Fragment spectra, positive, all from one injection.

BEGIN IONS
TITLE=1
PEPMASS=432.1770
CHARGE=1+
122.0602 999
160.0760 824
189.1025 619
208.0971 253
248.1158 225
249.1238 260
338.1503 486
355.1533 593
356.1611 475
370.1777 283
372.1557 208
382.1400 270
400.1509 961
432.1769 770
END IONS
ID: The ion is C21H26N3O7+. Confidence 0.95. Retention 351 s.
Fragment ions: 432.1769 precursor; 400.1509 C20H22N3O6+ (CH4O lost); 382.1400 C20H20N3O5+ (CH6O2 lost); 372.1557 C19H22N3O5+ (C2H4O2 lost); 370.1777 C20H24N3O4+ (CH2O3 lost); 356.1611 C19H22N3O4+ (C2H4O3 lost); 338.1503 C19H20N3O3+ (C2H6O4 lost); 249.1238 C13H17N2O3+; 248.1158 C13H16N2O3+•; 208.0971 C11H14NO3+; 189.1025 C11H13N2O+; 160.0760 C10H10NO+; 122.0602 C7H8NO+

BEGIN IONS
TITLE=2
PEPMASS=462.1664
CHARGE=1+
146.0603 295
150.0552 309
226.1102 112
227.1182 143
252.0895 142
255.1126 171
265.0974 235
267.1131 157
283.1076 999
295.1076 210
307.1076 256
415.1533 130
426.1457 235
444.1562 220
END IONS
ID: C25H24N3O6+; most likely C25H23N3O6 as [M+H]+. No structure assigned. Confidence 0.85. Retention 352 s.
Fragment ions: 444.1562 C25H22N3O5+ (H2O lost); 426.1457 C25H20N3O4+ (2 H2O lost); 415.1533 C24H21N3O4+•; 307.1076 C18H15N2O3+; 295.1076 C17H15N2O3+; 283.1076 C16H15N2O3+; 267.1131 C16H15N2O2+; 265.0974 C16H13N2O2+; 255.1126 C15H15N2O2+; 252.0895 C15H12N2O2+•; 227.1182 C14H15N2O+; 226.1102 C14H14N2O+•; 150.0552 C8H8NO2+; 146.0603 C9H8NO+

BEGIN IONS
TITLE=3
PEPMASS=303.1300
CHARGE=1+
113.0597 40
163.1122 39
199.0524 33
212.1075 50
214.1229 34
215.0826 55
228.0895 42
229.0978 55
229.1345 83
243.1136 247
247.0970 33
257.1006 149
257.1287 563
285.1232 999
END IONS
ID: Unassigned. Retention 353 s.

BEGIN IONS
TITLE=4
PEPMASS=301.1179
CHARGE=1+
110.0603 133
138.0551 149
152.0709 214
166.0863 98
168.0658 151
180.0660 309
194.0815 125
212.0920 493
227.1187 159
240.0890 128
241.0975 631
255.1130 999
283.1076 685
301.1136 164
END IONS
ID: Tentative composition C16H17N2O4+. May be an in-source fragment. Confidence 0.84. Retention 360 s.
Fragment ions: 283.1076 C16H15N2O3+ (H2O lost); 255.1130 C15H15N2O2+ (CH2O2 lost); 241.0975 C14H13N2O2+ (C2H4O2 lost); 240.0890 C14H12N2O2+•; 227.1187 C14H15N2O+ (C2H2O3 lost); 212.0920 C10H14NO4+ (C6H3N lost); 194.0815 C10H12NO3+; 180.0660 C9H10NO3+; 168.0658 C8H10NO3+; 166.0863 C9H12NO2+; 152.0709 C8H10NO2+; 138.0551 C7H8NO2+; 110.0603 C6H8NO+

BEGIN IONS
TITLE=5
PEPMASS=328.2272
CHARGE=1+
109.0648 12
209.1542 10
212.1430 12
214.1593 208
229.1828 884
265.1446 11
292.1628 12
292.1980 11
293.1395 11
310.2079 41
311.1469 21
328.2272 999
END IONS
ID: Tentative composition C21H30NO2+. Confidence 0.80. Retention 361 s.
Fragment ions: 328.2272 precursor; 229.1828 C16H23N+•; 214.1593 C15H20N+

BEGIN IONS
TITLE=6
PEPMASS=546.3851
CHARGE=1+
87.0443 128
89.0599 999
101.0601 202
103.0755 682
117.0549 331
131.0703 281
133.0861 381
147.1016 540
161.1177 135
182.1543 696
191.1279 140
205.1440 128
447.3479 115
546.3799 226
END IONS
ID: The ion is C25H56NO11+. Class: Organooxygen compounds. Confidence 0.94. Retention 365 s.
Fragment ions: 546.3799 precursor; 205.1440 C10H21O4+; 191.1279 C9H19O4+; 182.1543 C11H20NO+; 161.1177 C8H17O3+; 147.1016 C7H15O3+; 133.0861 C6H13O3+; 131.0703 C6H11O3+; 117.0549 C5H9O3+; 103.0755 C5H11O2+; 101.0601 C5H9O2+; 89.0599 C4H9O2+; 87.0443 C4H7O2+

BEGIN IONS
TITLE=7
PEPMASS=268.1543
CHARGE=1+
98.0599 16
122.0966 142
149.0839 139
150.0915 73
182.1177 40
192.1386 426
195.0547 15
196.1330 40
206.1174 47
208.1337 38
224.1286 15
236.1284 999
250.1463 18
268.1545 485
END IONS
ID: C14H22NO4+; most likely C14H21NO4 as [M+H]+. No structure assigned. Confidence 0.74. Retention 368 s.
Fragment ions: 268.1545 precursor; 236.1284 C13H18NO3+ (CH4O lost); 206.1174 C12H16NO2+ (C2H6O2 lost); 196.1330 C11H18NO2+ (C3H4O2 lost); 192.1386 C12H18NO+ (C2H4O3 lost); 150.0915 C9H12NO+; 149.0839 C9H11NO+•; 122.0966 C8H12N+

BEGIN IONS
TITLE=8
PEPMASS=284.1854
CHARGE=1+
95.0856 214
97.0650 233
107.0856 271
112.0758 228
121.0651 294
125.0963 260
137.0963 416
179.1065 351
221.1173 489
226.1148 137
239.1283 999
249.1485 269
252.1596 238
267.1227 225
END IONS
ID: Formula only (level 4): ion C15H26NO4+; adduct uncertain. Retention 369 s.
Fragment ions: 252.1596 C14H22NO3+ (CH4O lost); 249.1485 C15H21O3+ (H2O + NH3 lost); 239.1283 C13H19O4+ (C2H7N lost); 221.1173 C13H17O3+ (C2H9NO lost); 179.1065 C11H15O2+; 137.0963 C9H13O+; 125.0963 C8H13O+; 121.0651 C8H9O+; 107.0856 C8H11+; 97.0650 C6H9O+; 95.0856 C7H11+

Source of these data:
Sample origin: Pseudo-nitzschia galaxiae
Instrument: Q-Exactive
Study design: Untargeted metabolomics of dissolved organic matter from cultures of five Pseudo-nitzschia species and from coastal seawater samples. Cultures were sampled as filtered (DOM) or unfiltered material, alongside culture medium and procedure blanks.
Material: culture dissolved organic matter
Extract: filtered (DOM)
Dataset: Pseudonitzschia Metabolomes
